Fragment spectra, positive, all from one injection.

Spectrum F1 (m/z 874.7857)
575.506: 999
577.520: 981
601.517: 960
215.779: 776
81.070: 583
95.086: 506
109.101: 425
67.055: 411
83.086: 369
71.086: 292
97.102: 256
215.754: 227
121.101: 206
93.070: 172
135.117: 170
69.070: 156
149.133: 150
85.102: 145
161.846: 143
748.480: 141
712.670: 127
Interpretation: Lipid: TG 52:3 (C55H100O6, [M+NH4]+). It comes off at 0.2 min.
Peaks: 67.055 C5H7+; 69.070 C5H9+; 71.086 C5H11+; 81.070 C6H9+; 83.086 C6H11+; 85.102 C6H13+; 93.070 C7H9+; 95.086 C7H11+; 97.102 C7H13+; 109.101 C8H13+; 121.101 C9H13+; 135.117 C10H15+; 149.133 C11H17+; 575.506 C37H67O4+; 577.520 C37H69O4+

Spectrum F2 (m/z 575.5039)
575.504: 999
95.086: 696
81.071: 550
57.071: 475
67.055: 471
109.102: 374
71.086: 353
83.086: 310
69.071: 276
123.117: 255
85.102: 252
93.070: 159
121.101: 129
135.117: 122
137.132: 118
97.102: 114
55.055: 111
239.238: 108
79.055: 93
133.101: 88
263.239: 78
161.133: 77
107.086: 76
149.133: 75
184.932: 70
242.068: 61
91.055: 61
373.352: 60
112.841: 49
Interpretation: Composition C37H67O4+; not identified further. Likely class: Glycerolipids. It comes off at 0.3 min.
Peaks: 55.055 C4H7+; 57.071 C4H9+; 67.055 C5H7+; 69.071 C5H9+; 71.086 C5H11+; 79.055 C6H7+; 81.071 C6H9+; 83.086 C6H11+; 85.102 C6H13+; 91.055 C7H7+; 93.070 C7H9+; 95.086 C7H11+; 97.102 C7H13+; 107.086 C8H11+; 109.102 C8H13+; 121.101 C9H13+; 123.117 C9H15+; 133.101 C10H13+; 135.117 C10H15+; 137.132 C10H17+; 149.133 C11H17+; 161.133 C12H17+; 239.238 C16H31O+; 263.239 C18H31O+; 575.504 C37H67O4+ precursor

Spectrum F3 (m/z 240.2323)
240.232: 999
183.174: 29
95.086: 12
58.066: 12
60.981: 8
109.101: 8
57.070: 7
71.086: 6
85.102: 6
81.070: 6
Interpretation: Composition C15H30NO+; not identified further. It comes off at 0.3 min.
Chance of each structure: 15% Lauric isopropanolamide, CCCCCCCCCCCC(=O)NCC(C)O as [M+H-H2O]+; 4% N-cyclopropyldodecanamide, CCCCCCCCCCCC(=O)NC1CC1 as [M+H]+; 4% N-(3-hydroxypropyl)dodecanamide, CCCCCCCCCCCC(=O)NCCCO as [M+H-H2O]+; 77% none of these
Peaks: 57.070 C4H9+ loss of C11H21NO; 58.066 C3H8N+ loss of C12H22O; 71.086 C5H11+ loss of C10H19NO; 81.070 C6H9+ loss of C9H21NO; 85.102 C6H13+ loss of C9H17NO; 95.086 C7H11+ loss of C8H19NO; 109.101 C8H13+ loss of C7H17NO; 183.174 C12H23O+ loss of C3H7N; 240.232 C15H30NO+ precursor

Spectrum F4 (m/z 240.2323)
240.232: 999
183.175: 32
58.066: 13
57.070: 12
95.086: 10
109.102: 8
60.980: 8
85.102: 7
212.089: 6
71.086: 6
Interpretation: Composition C15H30NO+; not identified further. It comes off at 0.5 min.
Peaks: 57.070 C4H9+ loss of C11H21NO; 58.066 C3H8N+ loss of C12H22O; 71.086 C5H11+ loss of C10H19NO; 85.102 C6H13+ loss of C9H17NO; 95.086 C7H11+ loss of C8H19NO; 109.102 C8H13+ loss of C7H17NO; 183.175 C12H23O+ loss of C3H7N; 240.232 C15H30NO+ precursor

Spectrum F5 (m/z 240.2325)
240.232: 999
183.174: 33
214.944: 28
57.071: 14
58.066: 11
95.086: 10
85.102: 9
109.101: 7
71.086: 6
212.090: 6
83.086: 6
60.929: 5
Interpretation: Composition C15H30NO+; not identified further. It comes off at 0.7 min.
Chance of each structure: 15% Lauric isopropanolamide, CCCCCCCCCCCC(=O)NCC(C)O as [M+H-H2O]+; 4% N-cyclopropyldodecanamide, CCCCCCCCCCCC(=O)NC1CC1 as [M+H]+; 4% N-(3-hydroxypropyl)dodecanamide, CCCCCCCCCCCC(=O)NCCCO as [M+H-H2O]+; 77% none of these
Peaks: 57.071 C4H9+ loss of C11H21NO; 58.066 C3H8N+ loss of C12H22O; 71.086 C5H11+ loss of C10H19NO; 83.086 C6H11+ loss of C9H19NO; 85.102 C6H13+ loss of C9H17NO; 95.086 C7H11+ loss of C8H19NO; 109.101 C8H13+ loss of C7H17NO; 183.174 C12H23O+ loss of C3H7N; 240.232 C15H30NO+ precursor

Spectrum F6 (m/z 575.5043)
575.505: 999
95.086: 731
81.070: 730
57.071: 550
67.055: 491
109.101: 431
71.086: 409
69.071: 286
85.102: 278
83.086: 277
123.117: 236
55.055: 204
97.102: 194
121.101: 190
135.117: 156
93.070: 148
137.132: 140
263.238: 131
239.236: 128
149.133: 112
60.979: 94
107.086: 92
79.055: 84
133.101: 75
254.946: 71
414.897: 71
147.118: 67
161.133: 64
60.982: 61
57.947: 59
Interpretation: Composition C37H67O4+; not identified further. Likely class: Glycerolipids. It comes off at 0.7 min.
Peaks: 55.055 C4H7+; 57.071 C4H9+; 67.055 C5H7+; 69.071 C5H9+; 71.086 C5H11+; 79.055 C6H7+; 81.070 C6H9+; 83.086 C6H11+; 85.102 C6H13+; 93.070 C7H9+; 95.086 C7H11+; 97.102 C7H13+; 107.086 C8H11+; 109.101 C8H13+; 121.101 C9H13+; 123.117 C9H15+; 133.101 C10H13+; 135.117 C10H15+; 137.132 C10H17+; 147.118 C11H15+; 149.133 C11H17+; 161.133 C12H17+; 263.238 C18H31O+; 575.505 C37H67O4+ precursor

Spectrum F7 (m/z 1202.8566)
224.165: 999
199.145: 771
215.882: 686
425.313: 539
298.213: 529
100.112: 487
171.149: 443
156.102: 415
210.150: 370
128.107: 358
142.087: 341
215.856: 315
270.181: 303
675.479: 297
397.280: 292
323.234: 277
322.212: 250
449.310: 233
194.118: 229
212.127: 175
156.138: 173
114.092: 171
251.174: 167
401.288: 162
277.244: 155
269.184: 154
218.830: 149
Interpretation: Likely formula C62H111N11O12 ([M+H]+, ion C62H112N11O12+). Likely class: Peptidomimetics. It comes off at 0.7 min.
Peaks: 100.112 C6H14N+; 114.092 C6H12NO+; 128.107 C7H14NO+; 142.087 C7H12NO2+; 156.102 C8H14NO2+; 156.138 C9H18NO+; 194.118 C11H16NO2+; 199.145 C10H19N2O2+; 210.150 C12H20NO2+; 212.127 C7H14N7O+; 224.165 C13H22NO2+; 251.174 C10H19N8+; 298.213 C15H28N3O3+; 323.234 C18H31N2O3+; 401.288 C18H37N6O4+

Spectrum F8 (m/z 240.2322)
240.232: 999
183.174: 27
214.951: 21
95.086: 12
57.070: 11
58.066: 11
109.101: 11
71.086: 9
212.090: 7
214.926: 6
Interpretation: Composition C15H30NO+; not identified further. It comes off at 0.9 min.
Chance of each structure: 15% Lauric isopropanolamide, CCCCCCCCCCCC(=O)NCC(C)O as [M+H-H2O]+; 4% N-cyclopropyldodecanamide, CCCCCCCCCCCC(=O)NC1CC1 as [M+H]+; 4% N-(3-hydroxypropyl)dodecanamide, CCCCCCCCCCCC(=O)NCCCO as [M+H-H2O]+; 77% none of these
Peaks: 57.070 C4H9+ loss of C11H21NO; 58.066 C3H8N+ loss of C12H22O; 71.086 C5H11+ loss of C10H19NO; 95.086 C7H11+ loss of C8H19NO; 109.101 C8H13+ loss of C7H17NO; 183.174 C12H23O+ loss of C3H7N; 240.232 C15H30NO+ precursor

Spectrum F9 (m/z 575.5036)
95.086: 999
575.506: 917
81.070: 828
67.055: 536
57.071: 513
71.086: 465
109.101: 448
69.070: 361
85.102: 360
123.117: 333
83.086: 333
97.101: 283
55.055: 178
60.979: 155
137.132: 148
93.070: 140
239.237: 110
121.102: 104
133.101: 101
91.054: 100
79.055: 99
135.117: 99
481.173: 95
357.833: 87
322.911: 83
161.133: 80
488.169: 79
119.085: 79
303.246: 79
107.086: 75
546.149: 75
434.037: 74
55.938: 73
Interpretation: Composition C37H67O4+; not identified further. Likely class: Glycerolipids. It comes off at 0.9 min.
Peaks: 55.055 C4H7+; 57.071 C4H9+; 67.055 C5H7+; 69.070 C5H9+; 71.086 C5H11+; 79.055 C6H7+; 81.070 C6H9+; 83.086 C6H11+; 85.102 C6H13+; 91.054 C7H7+; 93.070 C7H9+; 95.086 C7H11+; 97.101 C7H13+; 107.086 C8H11+; 109.101 C8H13+; 121.102 C9H13+; 123.117 C9H15+; 133.101 C10H13+; 135.117 C10H15+; 137.132 C10H17+; 161.133 C12H17+; 575.506 C37H67O4+ precursor

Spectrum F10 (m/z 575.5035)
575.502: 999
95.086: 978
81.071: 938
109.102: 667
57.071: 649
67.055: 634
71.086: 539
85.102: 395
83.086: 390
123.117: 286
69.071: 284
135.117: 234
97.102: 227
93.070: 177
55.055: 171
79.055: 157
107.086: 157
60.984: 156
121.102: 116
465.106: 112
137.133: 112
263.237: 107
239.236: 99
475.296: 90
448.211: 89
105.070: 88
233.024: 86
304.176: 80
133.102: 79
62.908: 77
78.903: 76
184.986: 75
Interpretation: Composition C37H67O4+; not identified further. It comes off at 1.1 min.
Peaks: 55.055 C4H7+; 57.071 C4H9+; 67.055 C5H7+; 69.071 C5H9+; 71.086 C5H11+; 79.055 C6H7+; 81.071 C6H9+; 83.086 C6H11+; 85.102 C6H13+; 93.070 C7H9+; 95.086 C7H11+; 97.102 C7H13+; 105.070 C8H9+; 107.086 C8H11+; 109.102 C8H13+; 121.102 C9H13+; 123.117 C9H15+; 133.102 C10H13+; 135.117 C10H15+; 137.133 C10H17+; 263.237 C18H31O+; 575.502 C37H67O4+ precursor

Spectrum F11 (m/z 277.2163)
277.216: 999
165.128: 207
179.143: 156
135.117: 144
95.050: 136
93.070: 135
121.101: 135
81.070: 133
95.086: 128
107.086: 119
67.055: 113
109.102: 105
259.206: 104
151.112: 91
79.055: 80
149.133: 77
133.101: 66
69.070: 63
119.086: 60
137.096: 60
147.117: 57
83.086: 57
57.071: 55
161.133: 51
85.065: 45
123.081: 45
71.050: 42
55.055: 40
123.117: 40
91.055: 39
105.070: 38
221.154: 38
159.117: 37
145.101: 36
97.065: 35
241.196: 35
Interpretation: Composition C18H29O2+; not identified further. It comes off at 1.3 min.
Peaks: 55.055 C4H7+; 57.071 C4H9+; 67.055 C5H7+; 69.070 C5H9+; 71.050 C4H7O+; 79.055 C6H7+ loss of C12H22O2; 81.070 C6H9+ loss of C12H20O2; 83.086 C6H11+ loss of C12H18O2; 85.065 C5H9O+ loss of C13H20O; 91.055 C7H7+ loss of C11H22O2; 93.070 C7H9+ loss of C11H20O2; 95.050 C6H7O+ loss of C12H22O; 95.086 C7H11+ loss of C11H18O2; 97.065 C6H9O+ loss of C12H20O; 105.070 C8H9+ loss of C10H20O2; 107.086 C8H11+ loss of C10H18O2; 109.102 C8H13+ loss of C10H16O2; 119.086 C9H11+ loss of C9H18O2; 121.101 C9H13+ loss of C9H16O2; 123.081 C8H11O+ loss of C10H18O; 123.117 C9H15+ loss of C9H14O2; 133.101 C10H13+ loss of C8H16O2; 135.117 C10H15+ loss of C8H14O2; 137.096 C9H13O+ loss of C9H16O; 145.101 C11H13+ loss of C7H16O2; 147.117 C11H15+ loss of C7H14O2; 149.133 C11H17+ loss of C7H12O2; 151.112 C10H15O+ loss of C8H14O; 159.117 C12H15+ loss of C6H14O2; 161.133 C12H17+ loss of C6H12O2; 165.128 C11H17O+ loss of C7H12O; 179.143 C12H19O+ loss of C6H10O; 221.154 C14H21O2+ loss of C4H8; 241.196 C18H25+ loss of 2 H2O; 259.206 C18H27O+ loss of H2O; 277.216 C18H29O2+ precursor

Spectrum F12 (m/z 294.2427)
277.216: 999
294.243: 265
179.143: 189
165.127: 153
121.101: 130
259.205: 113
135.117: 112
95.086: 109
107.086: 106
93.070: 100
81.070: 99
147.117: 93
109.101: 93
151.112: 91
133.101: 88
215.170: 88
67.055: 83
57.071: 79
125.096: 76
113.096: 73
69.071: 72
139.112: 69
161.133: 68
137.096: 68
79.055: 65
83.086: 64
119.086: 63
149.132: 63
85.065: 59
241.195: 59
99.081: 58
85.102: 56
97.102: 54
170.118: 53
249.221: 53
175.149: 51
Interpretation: Composition C18H32NO2+; not identified further. It comes off at 1.3 min.
Peaks: 57.071 C4H9+; 67.055 C5H7+; 69.071 C5H9+; 79.055 C6H7+; 81.070 C6H9+; 83.086 C6H11+; 85.065 C5H9O+; 85.102 C6H13+; 93.070 C7H9+; 95.086 C7H11+ loss of C11H21NO2; 97.102 C7H13+ loss of C11H19NO2; 99.081 C6H11O+ loss of C12H21NO; 107.086 C8H11+ loss of C10H21NO2; 109.101 C8H13+ loss of C10H19NO2; 113.096 C7H13O+ loss of C11H19NO; 119.086 C9H11+ loss of C9H21NO2; 121.101 C9H13+ loss of C9H19NO2; 125.096 C8H13O+ loss of C10H19NO; 133.101 C10H13+ loss of C8H19NO2; 135.117 C10H15+ loss of C8H17NO2; 137.096 C9H13O+ loss of C9H19NO; 139.112 C9H15O+ loss of C9H17NO; 147.117 C11H15+ loss of C7H17NO2; 149.132 C11H17+ loss of C7H15NO2; 151.112 C10H15O+ loss of C8H17NO; 161.133 C12H17+ loss of C6H15NO2; 165.127 C11H17O+ loss of C7H15NO; 170.118 C9H16NO2+ loss of C9H16; 175.149 C13H19+ loss of C5H13NO2; 179.143 C12H19O+ loss of C6H13NO; 277.216 C18H29O2+ loss of NH3; 294.243 C18H32NO2+ precursor

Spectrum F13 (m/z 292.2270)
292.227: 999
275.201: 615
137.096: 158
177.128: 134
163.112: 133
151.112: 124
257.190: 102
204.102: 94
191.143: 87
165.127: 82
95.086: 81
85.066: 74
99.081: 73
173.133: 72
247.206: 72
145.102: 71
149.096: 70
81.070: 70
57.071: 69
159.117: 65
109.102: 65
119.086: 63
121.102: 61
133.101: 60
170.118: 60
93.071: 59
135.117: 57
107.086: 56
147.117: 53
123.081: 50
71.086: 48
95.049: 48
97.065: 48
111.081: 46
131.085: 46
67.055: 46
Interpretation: Best ion formula, uncertain: C18H30NO2+. It comes off at 1.3 min.
Peaks: 57.071 C4H9+; 67.055 C5H7+; 71.086 C5H11+; 81.070 C6H9+; 85.066 C5H9O+; 93.071 C7H9+ loss of C11H21NO2; 95.049 C6H7O+ loss of C12H23NO; 95.086 C7H11+ loss of C11H19NO2; 97.065 C6H9O+ loss of C12H21NO; 99.081 C6H11O+ loss of C12H19NO; 107.086 C8H11+ loss of C10H19NO2; 109.102 C8H13+ loss of C10H17NO2; 111.081 C7H11O+ loss of C11H19NO; 119.086 C9H11+ loss of C9H19NO2; 121.102 C9H13+ loss of C9H17NO2; 123.081 C8H11O+ loss of C10H19NO; 131.085 C10H11+ loss of C8H19NO2; 133.101 C10H13+ loss of C8H17NO2; 135.117 C10H15+ loss of C8H15NO2; 137.096 C9H13O+ loss of C9H17NO; 145.102 C11H13+ loss of C7H17NO2; 147.117 C11H15+ loss of C7H15NO2; 149.096 C10H13O+ loss of C8H17NO; 151.112 C10H15O+ loss of C8H15NO; 159.117 C12H15+ loss of C6H15NO2; 163.112 C11H15O+ loss of C7H15NO; 165.127 C11H17O+ loss of C7H13NO; 170.118 C9H16NO2+ loss of C9H14; 173.133 C13H17+ loss of C5H13NO2; 177.128 C12H17O+ loss of C6H13NO; 191.143 C13H19O+ loss of C5H11NO; 247.206 C17H27O+ loss of CH3NO; 257.190 C18H25O+ loss of H2O + NH3; 275.201 C18H27O2+ loss of NH3; 292.227 C18H30NO2+ precursor

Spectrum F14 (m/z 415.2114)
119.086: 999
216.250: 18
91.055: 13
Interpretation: Composition C24H31O6+; not identified further. It comes off at 1.3 min.
Chance of each structure: 30% Schizandrin, COc1cc2c(c(OC)c1OC)-c1c(cc(OC)c(OC)c1OC)CC(C)(O)C(C)C2 as [M+H-H2O]+; 9% CCc1ccc(C2OC3COC(c4ccc(CC)cc4)OC3C(C(O)CO)O2)cc1 as [M+H]+; 7% Dimethyldibenzylidene sorbitol, Cc1ccc(C2OC3COC(c4ccc(C)c(C)c4)OC3C(C(O)CO)O2)cc1C as [M+H]+; 54% none of these
Peaks: 119.086 C9H11+

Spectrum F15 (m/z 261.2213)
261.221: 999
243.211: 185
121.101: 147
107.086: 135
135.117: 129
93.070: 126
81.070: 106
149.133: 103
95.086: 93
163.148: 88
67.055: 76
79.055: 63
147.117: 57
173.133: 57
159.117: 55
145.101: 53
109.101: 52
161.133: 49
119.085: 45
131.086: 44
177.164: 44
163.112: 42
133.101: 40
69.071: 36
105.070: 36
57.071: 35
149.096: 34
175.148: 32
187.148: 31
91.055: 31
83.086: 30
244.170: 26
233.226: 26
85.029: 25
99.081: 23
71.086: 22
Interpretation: Composition C18H29O+; not identified further. It comes off at 1.4 min.
Peaks: 57.071 C4H9+; 67.055 C5H7+ loss of C13H22O; 69.071 C5H9+ loss of C13H20O; 71.086 C5H11+ loss of C13H18O; 79.055 C6H7+ loss of C12H22O; 81.070 C6H9+ loss of C12H20O; 83.086 C6H11+ loss of C12H18O; 91.055 C7H7+ loss of C11H22O; 93.070 C7H9+ loss of C11H20O; 95.086 C7H11+ loss of C11H18O; 99.081 C6H11O+ loss of C12H18; 105.070 C8H9+ loss of C10H20O; 107.086 C8H11+ loss of C10H18O; 109.101 C8H13+ loss of C10H16O; 119.085 C9H11+ loss of C9H18O; 121.101 C9H13+ loss of C9H16O; 131.086 C10H11+ loss of C8H18O; 133.101 C10H13+ loss of C8H16O; 135.117 C10H15+ loss of C8H14O; 145.101 C11H13+ loss of C7H16O; 147.117 C11H15+ loss of C7H14O; 149.096 C10H13O+ loss of C8H16; 149.133 C11H17+ loss of C7H12O; 159.117 C12H15+ loss of C6H14O; 161.133 C12H17+ loss of C6H12O; 163.112 C11H15O+ loss of C7H14; 163.148 C12H19+ loss of C6H10O; 173.133 C13H17+ loss of C5H12O; 175.148 C13H19+ loss of C5H10O; 177.164 C13H21+ loss of C5H8O; 187.148 C14H19+ loss of C4H10O; 243.211 C18H27+ loss of H2O; 261.221 C18H29O+ precursor

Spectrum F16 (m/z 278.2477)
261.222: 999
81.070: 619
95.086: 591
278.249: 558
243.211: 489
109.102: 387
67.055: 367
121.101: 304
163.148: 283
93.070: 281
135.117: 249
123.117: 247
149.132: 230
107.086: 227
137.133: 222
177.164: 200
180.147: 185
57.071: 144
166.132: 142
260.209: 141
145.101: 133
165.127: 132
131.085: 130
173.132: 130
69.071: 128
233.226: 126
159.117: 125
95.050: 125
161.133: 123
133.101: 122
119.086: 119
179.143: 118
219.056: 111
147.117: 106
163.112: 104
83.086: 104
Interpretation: Composition C18H32NO+; not identified further. It comes off at 1.4 min.
Peaks: 57.071 C4H9+; 67.055 C5H7+; 69.071 C5H9+; 81.070 C6H9+ loss of C12H23NO; 83.086 C6H11+ loss of C12H21NO; 93.070 C7H9+ loss of C11H23NO; 95.050 C6H7O+ loss of C12H25N; 95.086 C7H11+ loss of C11H21NO; 107.086 C8H11+ loss of C10H21NO; 109.102 C8H13+ loss of C10H19NO; 119.086 C9H11+ loss of C9H21NO; 121.101 C9H13+ loss of C9H19NO; 123.117 C9H15+ loss of C9H17NO; 131.085 C10H11+ loss of C8H21NO; 133.101 C10H13+ loss of C8H19NO; 135.117 C10H15+ loss of C8H17NO; 137.133 C10H17+ loss of C8H15NO; 145.101 C11H13+ loss of C7H19NO; 147.117 C11H15+ loss of C7H17NO; 149.132 C11H17+ loss of C7H15NO; 161.133 C12H17+ loss of C6H15NO; 163.112 C11H15O+ loss of C7H17N; 163.148 C12H19+ loss of C6H13NO; 165.127 C11H17O+ loss of C7H15N; 177.164 C13H21+ loss of C5H11NO; 179.143 C12H19O+ loss of C6H13N; 243.211 C18H27+ loss of H2O + NH3; 261.222 C18H29O+ loss of NH3; 278.249 C18H32NO+ precursor

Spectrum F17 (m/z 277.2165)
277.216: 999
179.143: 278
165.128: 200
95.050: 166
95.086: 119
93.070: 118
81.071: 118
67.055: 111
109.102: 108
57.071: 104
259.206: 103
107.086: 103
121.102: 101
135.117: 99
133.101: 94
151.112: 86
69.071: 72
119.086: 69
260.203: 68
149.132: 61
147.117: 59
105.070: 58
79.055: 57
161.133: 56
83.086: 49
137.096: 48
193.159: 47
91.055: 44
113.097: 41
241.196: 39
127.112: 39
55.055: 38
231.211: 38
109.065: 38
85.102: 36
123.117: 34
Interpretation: Composition C18H29O2+; not identified further. It comes off at 1.5 min.
Peaks: 55.055 C4H7+; 57.071 C4H9+; 67.055 C5H7+; 69.071 C5H9+; 79.055 C6H7+ loss of C12H22O2; 81.071 C6H9+ loss of C12H20O2; 83.086 C6H11+ loss of C12H18O2; 85.102 C6H13+ loss of C12H16O2; 91.055 C7H7+ loss of C11H22O2; 93.070 C7H9+ loss of C11H20O2; 95.050 C6H7O+ loss of C12H22O; 95.086 C7H11+ loss of C11H18O2; 105.070 C8H9+ loss of C10H20O2; 107.086 C8H11+ loss of C10H18O2; 109.065 C7H9O+ loss of C11H20O; 109.102 C8H13+ loss of C10H16O2; 113.097 C7H13O+ loss of C11H16O; 119.086 C9H11+ loss of C9H18O2; 121.102 C9H13+ loss of C9H16O2; 123.117 C9H15+ loss of C9H14O2; 127.112 C8H15O+ loss of C10H14O; 133.101 C10H13+ loss of C8H16O2; 135.117 C10H15+ loss of C8H14O2; 137.096 C9H13O+ loss of C9H16O; 147.117 C11H15+ loss of C7H14O2; 149.132 C11H17+ loss of C7H12O2; 151.112 C10H15O+ loss of C8H14O; 161.133 C12H17+ loss of C6H12O2; 165.128 C11H17O+ loss of C7H12O; 179.143 C12H19O+ loss of C6H10O; 193.159 C13H21O+ loss of C5H8O; 231.211 C17H27+ loss of CH2O2; 241.196 C18H25+ loss of 2 H2O; 259.206 C18H27O+ loss of H2O; 277.216 C18H29O2+ precursor

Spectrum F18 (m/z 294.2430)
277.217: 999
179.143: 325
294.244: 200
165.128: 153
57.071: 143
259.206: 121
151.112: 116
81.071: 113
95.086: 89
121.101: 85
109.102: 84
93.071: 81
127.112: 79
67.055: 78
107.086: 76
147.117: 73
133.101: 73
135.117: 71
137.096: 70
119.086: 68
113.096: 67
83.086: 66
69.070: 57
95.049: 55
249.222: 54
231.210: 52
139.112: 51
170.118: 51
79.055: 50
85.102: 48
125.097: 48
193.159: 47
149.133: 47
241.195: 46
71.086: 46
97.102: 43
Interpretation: Composition C18H32NO2+; not identified further. It comes off at 1.5 min.
Peaks: 57.071 C4H9+; 67.055 C5H7+; 69.070 C5H9+; 71.086 C5H11+; 79.055 C6H7+; 81.071 C6H9+; 83.086 C6H11+; 85.102 C6H13+; 93.071 C7H9+; 95.049 C6H7O+ loss of C12H25NO; 95.086 C7H11+ loss of C11H21NO2; 97.102 C7H13+ loss of C11H19NO2; 107.086 C8H11+ loss of C10H21NO2; 109.102 C8H13+ loss of C10H19NO2; 113.096 C7H13O+ loss of C11H19NO; 119.086 C9H11+ loss of C9H21NO2; 121.101 C9H13+ loss of C9H19NO2; 125.097 C8H13O+ loss of C10H19NO; 127.112 C8H15O+ loss of C10H17NO; 133.101 C10H13+ loss of C8H19NO2; 135.117 C10H15+ loss of C8H17NO2; 137.096 C9H13O+ loss of C9H19NO; 139.112 C9H15O+ loss of C9H17NO; 147.117 C11H15+ loss of C7H17NO2; 149.133 C11H17+ loss of C7H15NO2; 151.112 C10H15O+ loss of C8H17NO; 165.128 C11H17O+ loss of C7H15NO; 170.118 C9H16NO2+ loss of C9H16; 179.143 C12H19O+ loss of C6H13NO; 193.159 C13H21O+ loss of C5H11NO; 241.195 C18H25+ loss of 2 H2O + NH3; 249.222 C17H29O+ loss of CH3NO; 259.206 C18H27O+ loss of H2O + NH3; 277.217 C18H29O2+ loss of NH3; 294.244 C18H32NO2+ precursor

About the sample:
Organism or sample type: Mus musculus
Mass spectrometer: Thermo Q Exactive HF-X Orbitrap
Preparation in this study: Flash-frozen liver crushed, extracted with water/methanol/MTBE with EquiSplash internal standard, reconstituted in IPA; RP C18 BEH LC, positive/negative switching, top 5 DDA on Q Exactive.
Sample: strain: C57BL/6J; method: reversed phase C18 lipidomics, positive/negative switching; extract: water/methanol/MTBE liquid-liquid partition; material: liver; genotype: p53 K316P mutant
Dataset: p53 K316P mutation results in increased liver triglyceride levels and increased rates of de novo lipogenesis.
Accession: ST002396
